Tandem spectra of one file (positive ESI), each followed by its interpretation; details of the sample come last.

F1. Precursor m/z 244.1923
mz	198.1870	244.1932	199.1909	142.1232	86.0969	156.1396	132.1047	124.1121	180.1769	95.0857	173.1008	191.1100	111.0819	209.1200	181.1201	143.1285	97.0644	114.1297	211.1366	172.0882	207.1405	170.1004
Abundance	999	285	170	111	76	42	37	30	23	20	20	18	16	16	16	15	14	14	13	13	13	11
assignment	C12H24NO+ loss of CH2O2	precursor	-	C8H16NO+ loss of C5H10O2	C5H12N+ loss of C8H14O3	C9H18NO+ loss of C4H8O2	-	-	-	-	-	-	-	-	-	-	-	-	-	-	-	-
Annotation?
C13H26NO3+; most likely C13H25NO3 as [M+H]+. No structure assigned. Confidence 0.98. Retention time: 180 s.

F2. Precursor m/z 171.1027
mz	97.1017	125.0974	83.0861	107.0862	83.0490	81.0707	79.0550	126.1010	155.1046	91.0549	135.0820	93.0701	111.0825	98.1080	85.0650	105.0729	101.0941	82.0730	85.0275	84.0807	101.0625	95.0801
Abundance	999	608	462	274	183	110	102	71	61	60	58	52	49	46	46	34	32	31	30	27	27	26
assignment	C7H13+ loss of C2H2O3	C8H13O+ loss of CH2O2	C6H11+ loss of C3H4O3	C8H11+ loss of CH2O2 + H2O	C5H7O+ loss of C4H8O2	C6H9+ loss of C3H6O3	C6H7+ loss of C3H8O3	-	-	C7H7+ loss of C2H8O3	C9H11O+ loss of 2 H2O	C7H9+ loss of C2H6O3	-	-	C5H9O+ loss of C4H6O2	-	-	-	-	-	-	-
What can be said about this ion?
Ion formula C9H15O3+; adduct and structure open. Confidence 1.00. Retention time: 180 s.

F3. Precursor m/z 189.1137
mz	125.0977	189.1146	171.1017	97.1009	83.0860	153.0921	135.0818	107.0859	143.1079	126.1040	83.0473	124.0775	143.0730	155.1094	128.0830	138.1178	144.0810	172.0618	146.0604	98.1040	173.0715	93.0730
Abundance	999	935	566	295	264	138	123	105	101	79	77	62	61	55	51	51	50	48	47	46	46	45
assignment	C8H13O+ loss of CH2O2 + H2O	precursor	C9H15O3+ loss of H2O	C7H13+ loss of C2H4O4	C6H11+ loss of C3H6O4	C9H13O2+ loss of 2 H2O	C9H11O+ loss of 3 H2O	C8H11+ loss of CH6O4	C8H15O2+ loss of CH2O2	-	-	-	-	-	-	-	-	-	-	-	-	-
Best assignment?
Level 3: C9H16O4 | [M+H]+ | Azelaic acid or isomer | C(CCCC(=O)O)CCCC(=O)O. Compound class: Lipids and lipid-like molecules > Fatty Acyls. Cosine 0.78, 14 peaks. Retention time: 181 s.

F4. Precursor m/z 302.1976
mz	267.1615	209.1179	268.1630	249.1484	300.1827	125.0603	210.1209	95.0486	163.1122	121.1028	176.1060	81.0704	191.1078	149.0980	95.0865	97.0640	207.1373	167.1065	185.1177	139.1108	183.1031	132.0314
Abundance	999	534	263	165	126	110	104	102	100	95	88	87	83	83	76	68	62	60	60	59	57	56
assignment	C15H23O4+ loss of H2O + NH3	C12H17O3+ loss of C3H11NO2	-	-	-	C7H9O2+ loss of C8H19NO3	-	-	C11H15O+ loss of C4H13NO4	C9H13+ loss of C6H15NO5	-	C6H9+	C12H15O2+ loss of C3H13NO3	C10H13O+ loss of C5H15NO4	C7H11+	-	-	-	C10H17O3+ loss of C5H11NO2	-	C10H15O3+ loss of C5H13NO2	-
What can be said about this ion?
C15H28NO5+; most likely C15H24O5 as [M+NH4]+. No structure assigned. Confidence 0.94. Retention time: 182 s.

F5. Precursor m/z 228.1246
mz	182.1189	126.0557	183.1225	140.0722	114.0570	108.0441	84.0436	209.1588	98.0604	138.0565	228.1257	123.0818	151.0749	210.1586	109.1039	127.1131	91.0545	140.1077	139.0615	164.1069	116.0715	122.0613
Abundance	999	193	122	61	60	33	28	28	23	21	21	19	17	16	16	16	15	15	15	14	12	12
assignment	C10H16NO2+ loss of CH2O2	C6H8NO2+ loss of C5H10O2	-	C7H10NO2+ loss of C4H8O2	-	-	-	-	-	-	precursor	-	-	-	-	-	-	-	-	-	-	-
Identity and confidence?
C11H18NO4+; most likely C11H17NO4 as [M+H]+. No structure assigned. Class: Carboxylic acids and derivatives. Confidence 0.97. Retention time: 183 s.
Structure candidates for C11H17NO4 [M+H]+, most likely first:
  2-(2,6-dioxopiperidin-1-yl)-4-methylpentanoic acid, CC(C)CC(C(=O)O)N1C(=O)CCCC1=O 0.14
  2-(2,6-dioxopiperidin-1-yl)-3-methylpentanoic acid, CCC(C)C(C(=O)O)N1C(=O)CCCC1=O 0.14
  2-(2,6-dioxopiperidin-1-yl)hexanoic acid, CCCCC(C(=O)O)N1C(=O)CCCC1=O 0.08
  not listed 0.64

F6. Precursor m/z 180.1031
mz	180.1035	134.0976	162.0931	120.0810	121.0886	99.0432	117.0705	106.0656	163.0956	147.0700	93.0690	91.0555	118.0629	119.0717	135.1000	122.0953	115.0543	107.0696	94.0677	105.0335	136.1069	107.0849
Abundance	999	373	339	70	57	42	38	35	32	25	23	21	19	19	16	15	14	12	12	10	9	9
assignment	precursor	C9H12N+ loss of CH2O2	C10H12NO+ loss of H2O	C8H10N+ loss of C2H4O2	C8H11N+•	-	C9H9+ loss of CH5NO2	C7H8N+ loss of C3H6O2	-	-	-	C7H7+ loss of C3H7NO2	-	-	-	-	-	-	-	-	-	-
Annotation?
C10H14NO2+; most likely C10H13NO2 as [M+H]+. No structure assigned. Confidence 0.84. Retention time: 192 s.

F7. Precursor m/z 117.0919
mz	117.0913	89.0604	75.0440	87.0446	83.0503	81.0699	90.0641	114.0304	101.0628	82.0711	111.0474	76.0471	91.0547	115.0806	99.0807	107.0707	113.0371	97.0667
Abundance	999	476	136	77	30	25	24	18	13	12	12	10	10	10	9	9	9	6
assignment	precursor	C4H9O2+ loss of C2H4	C3H7O2+ loss of C3H6	C4H7O2+ loss of C2H6	C5H7O+ loss of CH6O	C6H9+ loss of 2 H2O	-	-	-	-	-	-	-	-	-	-	-	-
Identity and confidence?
C6H13O2+; most likely C6H12O2 as [M+H]+. No structure assigned. Confidence 0.98. Retention time: 193 s.
Structure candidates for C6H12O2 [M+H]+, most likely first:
  hexanoate, CCCCCC(=O)O 0.37
  4-Methylvaleric acid, CC(C)CCC(=O)O 0.07
  2-Methylvaleric Acid, CCCC(C)C(=O)O 0.04
  2,2-dimethylbutyric acid, CCC(C)(C)C(=O)O 0.03
  2-ethylbutyric acid, CCC(CC)C(=O)O 0.03
  not listed 0.46

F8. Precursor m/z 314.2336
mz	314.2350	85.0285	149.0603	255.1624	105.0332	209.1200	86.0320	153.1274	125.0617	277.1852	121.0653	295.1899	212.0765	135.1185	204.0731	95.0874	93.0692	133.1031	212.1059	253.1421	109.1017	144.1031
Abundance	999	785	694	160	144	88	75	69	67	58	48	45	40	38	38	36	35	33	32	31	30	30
assignment	precursor	C4H5O2+	C9H9O2+ loss of C8H23NO2	-	C7H5O+	-	-	C10H17O+ loss of C7H15NO3	-	-	C8H9O+ loss of C9H23NO3	-	-	C10H15+ loss of C7H17NO4	-	-	-	-	-	-	-	-
What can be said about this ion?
[M+H]+ of CAR 10:1, C17H31NO4 (rule-based lipid annotation). Double-bond position and branching are not determined. Retention time: 205 s.

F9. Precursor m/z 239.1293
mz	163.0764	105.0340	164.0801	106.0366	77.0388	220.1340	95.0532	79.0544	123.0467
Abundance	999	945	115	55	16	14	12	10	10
assignment	C10H11O2+ loss of C3H8O2	C7H5O+ loss of C6H14O3	-	-	-	-	-	-	-
Identity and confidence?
C13H19O4+; most likely C13H18O4 as [M+H]+. No structure assigned. Confidence 1.00. Retention time: 207 s.
Structure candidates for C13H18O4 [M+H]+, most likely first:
  1-(2-hydroxypropoxy)propan-2-yl benzoate, CC(O)COCC(C)OC(=O)c1ccccc1 0.30
  3-(3-hydroxypropoxy)propyl benzoate, O=C(OCCCOCCCO)c1ccccc1 0.12
  2-(2-hydroxypropoxy)propyl benzoate, CC(O)COC(C)COC(=O)c1ccccc1 0.06
  1-(1-hydroxypropan-2-yloxy)propan-2-yl benzoate, CC(CO)OCC(C)OC(=O)c1ccccc1 0.06
  2-(1-hydroxypropan-2-yloxy)propyl benzoate, CC(CO)OC(C)COC(=O)c1ccccc1 0.03
  not listed 0.43

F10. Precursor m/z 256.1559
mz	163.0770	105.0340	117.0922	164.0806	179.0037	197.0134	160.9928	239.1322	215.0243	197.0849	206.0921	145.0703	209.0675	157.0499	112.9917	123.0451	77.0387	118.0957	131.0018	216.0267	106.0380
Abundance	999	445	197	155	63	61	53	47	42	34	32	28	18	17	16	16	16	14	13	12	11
assignment	C10H11O2+ loss of C3H11NO2	C7H5O+ loss of C6H17NO3	C6H13O2+ loss of C7H9NO2	-	-	-	-	-	-	-	-	-	-	-	-	-	-	-	-	-	-
Annotation?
C13H22NO4+; most likely C13H18O4 as [M+NH4]+. No structure assigned. Confidence 1.00. Retention time: 215 s.
Structure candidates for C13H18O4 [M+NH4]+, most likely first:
  1-(2-hydroxypropoxy)propan-2-yl benzoate, CC(O)COCC(C)OC(=O)c1ccccc1 0.28
  1-(1-hydroxypropan-2-yloxy)propan-2-yl benzoate, CC(CO)OCC(C)OC(=O)c1ccccc1 0.09
  2-(2-hydroxypropoxy)propyl benzoate, CC(O)COC(C)COC(=O)c1ccccc1 0.07
  2-(1-hydroxypropan-2-yloxy)propyl benzoate, CC(CO)OC(C)COC(=O)c1ccccc1 0.03
  not listed 0.53

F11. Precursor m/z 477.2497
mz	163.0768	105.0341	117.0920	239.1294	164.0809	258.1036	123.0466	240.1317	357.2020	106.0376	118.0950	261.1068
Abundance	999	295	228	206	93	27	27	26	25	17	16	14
assignment	C10H11O2+	C7H5O+	C6H13O2+	C13H19O4+	-	-	-	-	-	-	-	-
Identity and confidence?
Ion formula C26H37O8+; adduct and structure open. Confidence 0.99. Retention time: 215 s.
Structure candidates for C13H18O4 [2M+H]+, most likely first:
  1-(2-hydroxypropoxy)propan-2-yl benzoate, CC(O)COCC(C)OC(=O)c1ccccc1 0.30
  3-(3-hydroxypropoxy)propyl benzoate, O=C(OCCCOCCCO)c1ccccc1 0.12
  1-(1-hydroxypropan-2-yloxy)propan-2-yl benzoate, CC(CO)OCC(C)OC(=O)c1ccccc1 0.08
  2-(2-hydroxypropoxy)propyl benzoate, CC(O)COC(C)COC(=O)c1ccccc1 0.07
  not listed 0.43

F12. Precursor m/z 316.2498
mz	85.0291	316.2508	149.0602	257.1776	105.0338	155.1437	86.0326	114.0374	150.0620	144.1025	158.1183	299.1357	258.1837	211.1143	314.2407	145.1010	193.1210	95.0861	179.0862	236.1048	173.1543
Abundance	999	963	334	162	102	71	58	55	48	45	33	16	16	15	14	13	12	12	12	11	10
assignment	C4H5O2+	precursor	C9H9O2+ loss of C8H25NO2	C14H25O4+ loss of C3H9N	C7H5O+	C10H19O+ loss of C7H15NO3	-	-	-	C7H14NO2+ loss of C10H20O2	-	-	-	-	-	-	-	-	-	-	-
What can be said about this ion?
Lipid: CAR 10:0 (C17H33NO4, [M+H]+). Retention time: 219 s.

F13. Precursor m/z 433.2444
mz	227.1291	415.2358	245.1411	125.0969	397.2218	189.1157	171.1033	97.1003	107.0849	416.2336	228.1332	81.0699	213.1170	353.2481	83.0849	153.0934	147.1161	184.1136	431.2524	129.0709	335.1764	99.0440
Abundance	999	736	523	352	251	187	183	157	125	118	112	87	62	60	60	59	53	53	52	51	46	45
assignment	C12H19O4+	C21H35O8+ loss of H2O	C12H21O5+ loss of C9H16O4	C8H13O+	-	-	C9H15O3+	-	-	-	-	C6H9+	-	-	-	-	-	-	-	C10H9+	-	C5H7O2+
What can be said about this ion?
Ion formula probably C21H37O9+. Retention time: 220 s.

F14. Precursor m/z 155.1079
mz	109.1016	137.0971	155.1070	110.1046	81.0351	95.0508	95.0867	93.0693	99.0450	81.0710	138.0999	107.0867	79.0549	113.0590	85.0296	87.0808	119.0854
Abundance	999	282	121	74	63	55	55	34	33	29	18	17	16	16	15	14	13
assignment	C8H13+ loss of CH2O2	C9H13O+ loss of H2O	precursor	-	-	-	C7H11+ loss of C2H4O2	-	-	-	-	-	-	-	-	-	-
Annotation?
Ion formula C9H15O2+; adduct and structure open. Confidence 1.00. Retention time: 228 s.

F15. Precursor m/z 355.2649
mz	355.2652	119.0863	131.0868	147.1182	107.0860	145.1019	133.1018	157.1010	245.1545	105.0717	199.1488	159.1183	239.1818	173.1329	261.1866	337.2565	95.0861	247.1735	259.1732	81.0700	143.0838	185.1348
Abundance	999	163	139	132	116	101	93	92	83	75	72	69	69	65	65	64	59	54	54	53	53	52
assignment	precursor	C9H11+	C10H11+	C11H15+	C8H11+	C11H13+	C10H13+	-	C16H21O2+ loss of C8H14	-	C15H19+ loss of C9H16O2	C12H15+ loss of C12H20O2	C18H23+ loss of C6H12O2	C13H17+ loss of C11H18O2	C17H25O2+ loss of C7H10	C24H33O+ loss of H2O	C7H11+	-	-	C6H9+	-	-
Best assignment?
Ion formula C24H35O2+; adduct and structure open. Confidence 1.00. Retention time: 236 s.

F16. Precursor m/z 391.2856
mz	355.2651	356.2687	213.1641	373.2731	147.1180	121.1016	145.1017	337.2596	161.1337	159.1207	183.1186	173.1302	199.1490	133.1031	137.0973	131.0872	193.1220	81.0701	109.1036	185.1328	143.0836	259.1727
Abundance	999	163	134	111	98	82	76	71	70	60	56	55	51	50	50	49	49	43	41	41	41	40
assignment	C24H35O2+ loss of 2 H2O	-	C16H21+ loss of C8H18O4	-	C11H15+	C9H13+	C11H13+	-	C12H17+	-	C14H15+	-	C15H19+ loss of C9H20O4	-	C9H13O+	C10H11+	-	C6H9+	-	C14H17+	-	-
Identity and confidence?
Ion formula C24H39O4+; adduct and structure open. Class: Steroids and steroid derivatives. Confidence 1.00. Retention time: 236 s.

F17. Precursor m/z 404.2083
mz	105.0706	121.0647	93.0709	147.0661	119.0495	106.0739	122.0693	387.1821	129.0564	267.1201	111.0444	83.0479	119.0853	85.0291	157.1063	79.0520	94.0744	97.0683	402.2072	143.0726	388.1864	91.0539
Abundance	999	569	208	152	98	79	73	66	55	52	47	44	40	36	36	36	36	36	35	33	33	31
assignment	C8H9+	C8H9O+	C7H9+	C6H11O4+	C8H7O+	-	-	C22H27O6+ loss of NH3	C6H9O3+	-	C6H7O2+	-	C9H11+	-	-	-	-	-	-	-	-	-
Which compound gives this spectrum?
C22H30NO6+; most likely C22H26O6 as [M+NH4]+. No structure assigned. Confidence 0.92. Retention time: 242 s.
Structure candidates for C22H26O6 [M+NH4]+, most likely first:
  Cc1ccc(C2OC3COC(c4ccc(C)cc4)OC3C(C(O)CO)O2)cc1 0.47
  Cc1ccc(C2OCC(C(O)C(O)C3COC(c4ccc(C)cc4)O3)O2)cc1 0.09
  Cc1ccccc1C1OC2COC(c3ccccc3C)OC2C(C(O)CO)O1 0.04
  Cc1ccc(C2OCC(C3OC(c4ccc(C)cc4)OC3C(O)CO)O2)cc1 0.03
  not listed 0.37

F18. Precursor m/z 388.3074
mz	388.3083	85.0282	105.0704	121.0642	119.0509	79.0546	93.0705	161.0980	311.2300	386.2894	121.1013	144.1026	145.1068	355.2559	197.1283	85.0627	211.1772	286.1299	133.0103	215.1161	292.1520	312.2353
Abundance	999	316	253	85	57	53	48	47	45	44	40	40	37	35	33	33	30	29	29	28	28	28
assignment	precursor	C4H5O2+	C8H9+	-	C8H7O+	C6H7+	C7H9+	C11H13O+	-	-	C9H13+	C7H14NO2+	-	-	-	-	-	-	-	-	-	-
Annotation?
acylcarnitine; CAR 14:0;O; C21H41NO5; [M+H]+. Retention time: 248 s.

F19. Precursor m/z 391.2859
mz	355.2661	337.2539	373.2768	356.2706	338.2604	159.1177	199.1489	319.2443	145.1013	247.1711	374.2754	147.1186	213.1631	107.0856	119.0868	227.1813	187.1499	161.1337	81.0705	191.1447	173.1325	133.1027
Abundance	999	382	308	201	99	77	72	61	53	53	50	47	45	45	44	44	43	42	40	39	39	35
assignment	C24H35O2+ loss of 2 H2O	C24H33O+ loss of 3 H2O	C24H37O3+ loss of H2O	-	-	C12H15+	C15H19+ loss of C9H20O4	C24H31+ loss of H8O4	C11H13+	C16H23O2+ loss of C8H16O2	-	C11H15+	-	C8H11+	C9H11+	C17H23+ loss of C7H16O4	C14H19+	C12H17+	-	-	-	-
Identity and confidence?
Ion formula C24H39O4+; adduct and structure open. Class: Steroids and steroid derivatives. Confidence 1.00. Retention time: 259 s.

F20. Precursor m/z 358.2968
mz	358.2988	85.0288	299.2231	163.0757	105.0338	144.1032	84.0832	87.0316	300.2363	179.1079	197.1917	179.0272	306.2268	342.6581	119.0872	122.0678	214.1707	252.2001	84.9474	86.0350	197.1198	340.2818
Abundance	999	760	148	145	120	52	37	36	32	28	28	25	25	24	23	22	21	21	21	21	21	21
assignment	precursor	C4H5O2+	C17H31O4+ loss of C3H9N	C10H11O2+ loss of C10H29NO2	C7H5O+	C7H14NO2+	-	-	-	-	-	-	-	-	-	-	-	-	-	-	-	-
Identity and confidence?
[M+H]+ of CAR 13:0, C20H39NO4 (rule-based lipid annotation). Retention time: 261 s.

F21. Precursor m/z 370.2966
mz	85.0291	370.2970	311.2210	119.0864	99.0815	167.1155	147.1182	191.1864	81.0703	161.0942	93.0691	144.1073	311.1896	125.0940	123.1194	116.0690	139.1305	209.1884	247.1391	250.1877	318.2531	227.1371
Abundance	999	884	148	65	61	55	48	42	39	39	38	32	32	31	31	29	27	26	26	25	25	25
assignment	C4H5O2+	precursor	-	C9H11+	C6H11O+	-	C11H15+	-	-	-	-	-	-	-	-	-	-	-	-	-	-	-
Annotation?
Ion formula C21H40NO4+; adduct and structure open. Confidence 1.00. Retention time: 265 s.

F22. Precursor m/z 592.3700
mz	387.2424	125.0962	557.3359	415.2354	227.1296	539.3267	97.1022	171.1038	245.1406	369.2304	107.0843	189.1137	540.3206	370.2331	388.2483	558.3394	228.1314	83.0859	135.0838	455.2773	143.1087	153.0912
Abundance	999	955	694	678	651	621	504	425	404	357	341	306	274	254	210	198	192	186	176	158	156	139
assignment	C20H35O7+	C8H13O+	C29H49O10+ loss of H2O + NH3	C21H35O8+ loss of C8H19NO3	C12H19O4+	C29H47O9+ loss of 2 H2O + NH3	C7H13+	-	C12H21O5+	C20H33O6+	-	C9H17O4+	C28H46NO9+ loss of CH8O2	-	-	-	-	C6H11+	-	-	-	C9H13O2+
What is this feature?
Ion formula C29H54NO11+; adduct and structure open. Confidence 1.00. Retention time: 265 s.

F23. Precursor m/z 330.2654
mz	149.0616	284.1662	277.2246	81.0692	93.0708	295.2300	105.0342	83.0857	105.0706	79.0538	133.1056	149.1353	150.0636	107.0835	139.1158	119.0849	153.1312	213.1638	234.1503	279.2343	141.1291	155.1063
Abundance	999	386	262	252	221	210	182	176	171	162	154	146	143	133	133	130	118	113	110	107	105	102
assignment	C9H9O2+ loss of C9H27NO2	-	-	-	C7H9+	C18H31O3+ loss of H2O + NH3	C7H5O+	C6H11+	C8H9+	C6H7+	-	-	-	-	-	-	-	C16H21+ loss of C2H15NO4	-	-	C9H17O+ loss of C9H19NO3	-
What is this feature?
Ion formula C18H36NO4+; adduct and structure open. Confidence 0.98. Retention time: 273 s.

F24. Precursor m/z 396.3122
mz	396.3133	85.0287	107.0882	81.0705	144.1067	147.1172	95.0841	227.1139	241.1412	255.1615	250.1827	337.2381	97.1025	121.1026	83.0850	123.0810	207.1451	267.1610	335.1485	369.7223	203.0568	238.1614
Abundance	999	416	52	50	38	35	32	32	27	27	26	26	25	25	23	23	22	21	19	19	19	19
assignment	precursor	C4H5O2+	-	C6H9+	-	C11H15+	-	-	-	C14H23O4+ loss of C9H19N	C15H24NO2+ loss of C8H18O2	C20H33O4+ loss of C3H9N	C7H13+	C9H13+	C6H11+	C8H11O+	-	C15H23O4+ loss of C8H19N	-	-	-	-
Identity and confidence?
Ion formula C23H42NO4+; adduct and structure open. Confidence 0.99. Retention time: 278 s.

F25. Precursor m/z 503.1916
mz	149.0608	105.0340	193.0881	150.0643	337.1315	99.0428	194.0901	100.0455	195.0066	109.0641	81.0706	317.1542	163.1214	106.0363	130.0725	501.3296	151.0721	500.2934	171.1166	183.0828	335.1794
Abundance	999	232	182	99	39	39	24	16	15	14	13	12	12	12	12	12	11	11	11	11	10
assignment	C9H9O2+	C7H5O+	C11H13O3+	-	-	-	-	-	-	-	-	-	-	-	-	-	-	-	-	-	-
Which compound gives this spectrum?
C26H31O10+; most likely C26H30O10 as [M+H]+. No structure assigned. Class: Benzene and substituted derivatives. Confidence 0.97. Retention time: 291 s.
Structure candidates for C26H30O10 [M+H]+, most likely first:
  O=C(CCC(=O)OCCOCCOC(=O)c1ccccc1)OCCOCCOC(=O)c1ccccc1 (in silico) 0.22
  not listed 0.78

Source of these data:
Source: Homo sapiens
Instrument: maXis
Run details: extract: ethanol extraction; recent antibiotic use: <6 months; material: stool; clinical group: rotavirus vaccine non-responder
Dataset: CMI - UVA Fecal Metabolomics 10.11.2018
Keywords: CMI, GNPS, Fecal, Metabolomics
